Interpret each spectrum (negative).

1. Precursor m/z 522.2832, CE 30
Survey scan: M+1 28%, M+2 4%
72.014 <0.02>, 78.959 <0.17> (O3P-), 96.970 <0.02>, 152.996 <1.00> (C3H6O5P-), 171.007 <0.04>, 281.249 <0.02>, 435.251 <0.29> (C21H40O7P- (C3H5NO2 lost)), 522.284 <0.04> (precursor)
Annotation?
[M-H]- of LPS 18:1, C24H46NO9P. Retention time: 533 s.

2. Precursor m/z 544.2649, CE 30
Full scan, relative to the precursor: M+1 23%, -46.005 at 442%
78.959 <0.22> (O3P-), 97.029 <0.10> (C5H5O2-), 125.984 <0.05> (C4NO4-), 152.996 <1.00>, 262.010 <0.11> (C6H10NNaO7P-), 276.314 <0.05>, 280.020 <0.08> (C6H12NNaO8P-), 281.249 <0.09> (C18H33O2-), 380.252 <0.05>, 457.237 <0.12>, 544.268 <0.18> (precursor)
Which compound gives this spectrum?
Composition C24H44NNaO9P-; not identified further. This ion alone may not settle the call. Retention time: 538 s.

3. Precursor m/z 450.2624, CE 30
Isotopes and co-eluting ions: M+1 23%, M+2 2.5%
78.959 <0.03>, 97.030 <0.01>, 140.012 <0.02>, 196.038 <0.08> (C5H11NO5P-), 214.049 <0.02>, 253.217 <1.00> (C16H29O2-), 450.262 <0.12> (precursor)
What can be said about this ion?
Lipid: LPE 16:1 (C21H42NO7P, [M-H]-). Double-bond position and branching are not determined. Retention time: 542 s.

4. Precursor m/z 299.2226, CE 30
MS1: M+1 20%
57.034 <0.02>, 59.014 <0.07> (C2H3O2-), 97.026 <0.01>, 97.032 <0.02>, 97.066 <0.07> (C6H9O-), 123.082 <0.04>, 125.097 <1.00> (C8H13O-), 152.102 <0.02>, 169.088 <0.02>, 174.992 <0.02>, 217.003 <0.14>, 226.809 <0.01>, 274.234 <0.02>, 299.223 <0.21> (precursor)
Annotation?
C17H31O4-; most likely C17H32O4 as [M-H]-. No structure assigned. Retention time: 545 s.
Ranked candidates for C17H32O4 [M-H]-: 9-(6-methylheptoxy)-9-oxononanoic acid, CC(C)CCCCCOC(=O)CCCCCCCC(=O)O 14% | 9-octoxy-9-oxononanoic acid, CCCCCCCCOC(=O)CCCCCCCC(=O)O (in silico) 7% | not listed 79%

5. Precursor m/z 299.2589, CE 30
57.035 <0.02>, 59.014 <0.05> (C2H3O2-), 97.031 <0.02>, 97.066 <0.07> (C6H9O-), 123.082 <0.02>, 125.097 <1.00> (C8H13O-), 169.087 <0.02>, 174.992 <0.02>, 187.097 <0.02>, 217.003 <0.11>, 281.249 <0.01>, 299.259 <1.00> (precursor)
Which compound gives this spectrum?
C18H35O3-; most likely C18H36O3 as [M-H]-. No structure assigned. Retention time: 550 s.

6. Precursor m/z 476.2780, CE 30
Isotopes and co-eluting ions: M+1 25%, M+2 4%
78.959 <0.02>, 140.012 <0.02>, 196.038 <0.04> (C5H11NO5P-), 214.049 <0.02>, 279.233 <1.00> (C18H31O2-), 476.278 <0.09> (precursor)
What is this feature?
[M-H]- of LPE 18:2, C23H44NO7P (rule-based lipid annotation). Double-bond position and branching are not determined. Retention time: 551 s.

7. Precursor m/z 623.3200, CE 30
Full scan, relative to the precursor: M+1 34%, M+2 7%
78.959 <0.20> (O3P-), 96.970 <0.07> (H2O4P-), 97.032 <0.06>, 152.996 <0.59> (C3H6O5P-), 201.129 <0.02>, 223.002 <0.05>, 241.012 <0.38> (C6H10O8P-), 241.036 <0.02>, 307.228 <0.03>, 307.264 <1.00> (C20H35O2-), 307.300 <0.02>, 315.049 <0.17>, 443.257 <0.03>, 623.321 <0.53> (precursor)
What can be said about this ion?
[M-H]- of LPI 20:2, C29H53O12P (rule-based lipid annotation). Retention time: 551 s.

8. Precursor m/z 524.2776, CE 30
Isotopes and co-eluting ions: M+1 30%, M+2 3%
59.014 <0.07> (C2H3O2-), 78.959 <0.14> (O3P-), 97.028 <0.02>, 97.034 <0.02>, 140.012 <0.08> (C2H7NO4P-), 152.996 <0.03>, 196.038 <0.31> (C5H11NO5P-), 214.049 <0.15> (C5H13NO6P-), 229.196 <0.08> (C17H25-), 283.243 <0.53> (C21H31-), 327.193 <0.02>, 327.233 <1.00>, 327.273 <0.03>, 524.279 <0.17> (precursor)
Best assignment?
Fragments are those of a lysophosphatidylethanolamine. Mass fits LPE 22:6, C27H44NO7P, as [M-H]-. Retention time: 554 s.

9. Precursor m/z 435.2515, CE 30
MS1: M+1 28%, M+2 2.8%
78.959 <0.18> (O3P-), 96.970 <0.01> (H2O4P-), 97.030 <0.01>, 152.996 <1.00> (C3H6O5P-), 171.007 <0.03> (C3H8O6P-), 281.248 <0.02> (C18H33O2-), 435.252 <0.08> (precursor)
What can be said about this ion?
C21H41O7P, seen as [M-H]-: LPA 18:1. Double-bond position and branching are not determined. Retention time: 556 s.

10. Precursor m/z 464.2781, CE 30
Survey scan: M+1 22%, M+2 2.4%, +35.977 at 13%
61.988 <0.01>, 72.084 <0.04>, 78.959 <0.04>, 97.028 <0.01>, 140.012 <0.02>, 196.038 <0.08> (C5H11NO5P-), 214.049 <0.01>, 267.233 <1.00> (C17H31O2-), 464.276 <0.12> (precursor)
What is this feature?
[M-H]- of LPE 17:1, C22H44NO7P (rule-based lipid annotation). Retention time: 559 s.

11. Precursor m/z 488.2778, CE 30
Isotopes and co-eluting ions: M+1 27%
59.014 <0.03>, 78.959 <0.05> (O3P-), 97.033 <0.05>, 196.039 <0.11> (C5H11NO5P-), 214.049 <0.05>, 240.012 <0.03>, 245.056 <0.03>, 285.896 <0.03>, 291.233 <1.00> (C19H31O2-), 342.745 <0.03>, 488.281 <0.14> (precursor)
Which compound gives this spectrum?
lysophosphatidylethanolamine; LPE 19:3; C24H44NO7P; [M-H]-. Retention time: 560 s.

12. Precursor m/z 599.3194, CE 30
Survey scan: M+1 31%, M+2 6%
78.009 <0.01>, 78.959 <0.17> (O3P-), 96.969 <0.02>, 97.030 <0.03>, 149.831 <0.01>, 152.996 <0.69> (C3H6O5P-), 161.184 <0.01>, 223.002 <0.02>, 241.012 <0.49> (C6H10O8P-), 277.963 <0.01>, 283.264 <1.00> (C18H35O2-), 315.049 <0.25> (C9H16O10P-), 419.256 <0.08> (C21H40O6P-), 599.320 <0.82> (precursor)
Which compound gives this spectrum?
[M-H]- of LPI 18:0, C27H53O12P (rule-based lipid annotation). Retention time: 566 s.

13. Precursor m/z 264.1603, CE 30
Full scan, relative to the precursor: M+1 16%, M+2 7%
59.014 <0.01> (C2H3O2-), 97.029 <0.01> (C5H5O2-), 164.035 <0.01> (C8H6NO3-), 165.043 <0.02> (C8H7NO3-•), 178.051 <0.01> (C9H8NO3- (C6H14 lost)), 179.059 <0.01> (C9H9NO3-•), 197.033 <0.01>, 264.161 <1.00> (precursor)
What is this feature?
C15H22NO3-; most likely C15H23NO3 as [M-H]-. No structure assigned. Retention time: 566 s.

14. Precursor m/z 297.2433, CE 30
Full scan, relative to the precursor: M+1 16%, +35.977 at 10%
76.051 <0.01>, 97.026 <0.01>, 97.033 <0.01>, 153.128 <0.01> (C10H17O-), 183.012 <0.01>, 199.171 <0.01> (C12H23O2- (C6H10O lost)), 253.254 <0.02> (C17H33O- (CO2 lost)), 297.243 <1.00> (precursor)
What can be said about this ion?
Composition C18H33O3-; not identified further. Retention time: 568 s.

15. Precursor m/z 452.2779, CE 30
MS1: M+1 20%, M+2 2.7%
78.959 <0.03>, 140.012 <0.02>, 196.038 <0.08> (C5H11NO5P-), 214.048 <0.02>, 255.233 <1.00> (C16H31O2-), 452.278 <0.15> (precursor)
What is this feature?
LPE 16:0, C21H44NO7P, [M-H]-; lysophosphatidylethanolamine by its class-specific fragments. Branching and the place of the chain on the backbone are not determined. Retention time: 570 s.

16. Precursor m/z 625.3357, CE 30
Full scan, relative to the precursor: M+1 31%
51.938 <0.06>, 78.959 <0.21> (O3P-), 97.030 <0.25> (C5H5O2-), 147.880 <0.07>, 152.996 <1.00> (C3H6O5P-), 241.012 <0.32>, 309.280 <0.91> (C20H37O2-), 315.049 <0.16>, 338.920 <0.07>, 343.787 <0.07>, 625.336 <0.69> (precursor)
Which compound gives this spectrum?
LPI 20:1, C29H55O12P, [M-H]-; lysophosphatidylinositol by its class-specific fragments. The chain is known only by its carbons and double bonds. Retention time: 572 s.

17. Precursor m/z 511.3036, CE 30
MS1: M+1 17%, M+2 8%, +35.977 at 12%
78.959 <0.03>, 89.114 <0.01>, 97.029 <0.02>, 122.849 <0.01>, 152.996 <0.19> (C3H6O5P-), 227.033 <0.03>, 268.202 <0.02>, 280.344 <0.01>, 283.239 <0.01>, 283.264 <1.00> (C18H35O2-), 351.683 <0.02>, 373.082 <0.01>, 490.015 <0.02>, 511.305 <0.25> (precursor)
Annotation?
[M-H]- of LPG 18:0, C24H49O9P (rule-based lipid annotation). The spectrum gives chain length, not branching or attachment site. Retention time: 573 s.

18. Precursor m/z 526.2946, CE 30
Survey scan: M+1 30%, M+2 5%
59.014 <0.02>, 78.959 <0.10> (O3P-), 97.033 <0.03>, 140.012 <0.06> (C2H7NO4P-), 152.996 <0.07> (C3H6O5P-), 154.000 <0.01>, 196.038 <0.16> (C5H11NO5P-), 214.048 <0.05> (C5H13NO6P-), 231.212 <0.01>, 285.259 <0.10> (C21H33-), 329.191 <0.01>, 329.249 <1.00> (C22H33O2-), 439.273 <0.02>, 526.293 <0.13> (precursor)
Annotation?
[M-H]- of LPE 22:5, C27H46NO7P (rule-based lipid annotation). The chain is known only by its carbons and double bonds. Retention time: 575 s.

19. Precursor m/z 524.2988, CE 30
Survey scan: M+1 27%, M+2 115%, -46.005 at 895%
78.959 <0.22> (O3P-), 96.970 <0.02>, 97.026 <0.01>, 97.033 <0.02>, 152.996 <1.00> (C3H6O5P-), 171.007 <0.03> (C3H8O6P-), 283.265 <0.02> (C18H35O2-), 327.234 <0.02>, 437.267 <0.41> (C21H42O7P- (C3H5NO2 lost)), 524.299 <0.04> (precursor)
Which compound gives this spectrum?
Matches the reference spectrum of LPS 18:0: C24H48NO9P, ion [M-H]-. Branching and the place of the chain on the backbone are not determined. Retention time: 576 s.

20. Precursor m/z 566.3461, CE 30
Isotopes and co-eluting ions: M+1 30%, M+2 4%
59.039 <0.04>, 59.932 <0.03>, 78.959 <0.05> (O3P-), 97.033 <0.24>, 150.981 <0.04>, 203.996 <0.05>, 204.017 <0.08>, 224.070 <0.06> (C7H15NO5P-), 256.943 <0.04>, 281.249 <1.00> (C18H33O2-), 339.287 <0.03>, 458.144 <0.05>, 506.327 <0.24> (C25H49NO7P- (C2H4O2 lost))
Annotation?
LPC 18:1, C26H52NO7P, [M+HCOO]-; lysophosphatidylcholine by its class-specific fragments. Double-bond position and branching are not determined. Retention time: 577 s.

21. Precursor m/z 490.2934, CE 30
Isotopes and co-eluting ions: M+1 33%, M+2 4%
78.959 <0.02>, 81.897 <0.02>, 97.030 <0.04>, 153.941 <0.02>, 196.039 <0.06> (C5H11NO5P-), 231.813 <0.02>, 256.782 <0.02>, 283.110 <0.11>, 284.114 <0.15>, 293.249 <1.00> (C19H33O2-), 490.294 <0.09> (precursor)
Best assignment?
LPE 19:2, C24H46NO7P, [M-H]-; lysophosphatidylethanolamine by its class-specific fragments. Retention time: 580 s.

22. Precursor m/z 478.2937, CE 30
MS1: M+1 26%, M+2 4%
78.959 <0.02>, 140.012 <0.02>, 196.038 <0.04> (C5H11NO5P-), 214.049 <0.02>, 281.249 <1.00> (C18H33O2-), 478.294 <0.09> (precursor)
Annotation?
Level 3: LPE 18:1 | C23H46NO7P | [M-H]-. The chain is known only by its carbons and double bonds. Retention time: 582 s.

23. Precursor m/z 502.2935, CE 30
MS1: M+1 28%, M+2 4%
59.014 <0.02>, 78.959 <0.04>, 97.030 <0.02>, 140.012 <0.03>, 152.996 <0.01>, 196.038 <0.09> (C5H11NO5P-), 214.049 <0.03>, 261.259 <0.01>, 305.249 <1.00> (C20H33O2-), 502.294 <0.09> (precursor)
Which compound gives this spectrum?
[M-H]- of LPE 20:3, C25H46NO7P (rule-based lipid annotation). Retention time: 582 s.

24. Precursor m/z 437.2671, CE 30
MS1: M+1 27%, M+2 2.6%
78.959 <0.23> (O3P-), 96.970 <0.02> (H2O4P-), 152.996 <1.00> (C3H6O5P-), 171.006 <0.03> (C3H8O6P-), 283.264 <0.03> (C18H35O2-), 437.267 <0.12> (precursor)
Best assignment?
C21H43O7P, seen as [M-H]-: LPA 18:0. Retention time: 584 s.

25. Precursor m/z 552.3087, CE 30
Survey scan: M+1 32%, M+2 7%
78.959 <0.12> (O3P-), 97.029 <0.08> (C5H5O2-), 140.012 <0.08> (C2H7NO4P-), 152.996 <0.08> (C3H6O5P-), 196.038 <0.25> (C5H11NO5P-), 214.049 <0.08> (C5H13NO6P-), 253.217 <0.28> (C16H29O2-), 311.273 <0.13> (C23H35-), 355.265 <1.00>, 552.310 <0.15> (precursor)
Which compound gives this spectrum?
Level 3: LPE 24:6 | C29H48NO7P | [M-H]-. Retention time: 591 s.

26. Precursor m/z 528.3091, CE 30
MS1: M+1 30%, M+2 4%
78.959 <0.04> (O3P-), 97.028 <0.02>, 140.012 <0.03>, 152.996 <0.01>, 196.038 <0.10> (C5H11NO5P-), 214.049 <0.04>, 287.274 <0.03>, 331.264 <1.00> (C22H35O2-), 528.309 <0.10> (precursor)
Best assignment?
Fragments are those of a lysophosphatidylethanolamine. Mass fits LPE 22:4, C27H48NO7P, as [M-H]-. The chain is known only by its carbons and double bonds. Retention time: 594 s.

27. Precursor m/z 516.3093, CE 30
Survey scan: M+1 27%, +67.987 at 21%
97.026 <0.09>, 97.033 <0.10>, 196.039 <0.10>, 201.056 <0.08> (C12H9O3-), 218.857 <0.05>, 319.264 <1.00> (C21H35O2-), 494.326 <0.05>, 516.310 <0.11> (precursor)
What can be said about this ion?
LPE 21:3, C26H48NO7P, [M-H]-; lysophosphatidylethanolamine by its class-specific fragments. The chain is known only by its carbons and double bonds. Retention time: 603 s.

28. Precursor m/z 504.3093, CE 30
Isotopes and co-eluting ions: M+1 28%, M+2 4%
78.959 <0.02>, 97.031 <0.01>, 140.012 <0.02>, 196.038 <0.05> (C5H11NO5P-), 214.049 <0.03>, 307.264 <1.00> (C20H35O2-), 504.309 <0.07> (precursor)
What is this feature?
LPE 20:2, C25H48NO7P, [M-H]-; lysophosphatidylethanolamine by its class-specific fragments. The chain is known only by its carbons and double bonds. Retention time: 604 s.

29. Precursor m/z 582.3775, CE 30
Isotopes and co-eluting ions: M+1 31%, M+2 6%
59.014 <0.10>, 78.959 <0.02> (O3P-), 97.032 <0.02>, 152.996 <0.01> (C3H6O5P-), 168.043 <0.01> (C4H11NO4P-), 224.069 <0.08> (C7H15NO5P-), 242.080 <0.02> (C7H17NO6P-), 283.264 <1.00> (C18H35O2-), 508.341 <0.24> (C25H51NO7P- (C3H6O2 lost))
Annotation?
C26H54NO7P, seen as [M+CH3COO]-: LPC 18:0. The spectrum gives chain length, not branching or attachment site. Retention time: 617 s.

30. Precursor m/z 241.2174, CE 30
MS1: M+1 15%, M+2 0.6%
97.032 <0.01>, 197.155 <0.01> (C12H21O2- (C3H8 lost)), 241.217 <1.00> (precursor)
What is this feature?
Composition C15H29O2-; not identified further. Retention time: 621 s.

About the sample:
Species: Mus musculus
Mass spectrometer: Thermo Q Exactive Plus Orbitrap
Time: 48 hours after transfection
Method: negative ionization, reversed phase lipidomics
Material: Neuro2A cells
Strain: N2A Piezo1 knockout cell line
Sample: chromatography: Reversed phase; Agilent InfinityLab Poroshell 120 EC-C18 (100 x 3mm,2.7um)
Dataset: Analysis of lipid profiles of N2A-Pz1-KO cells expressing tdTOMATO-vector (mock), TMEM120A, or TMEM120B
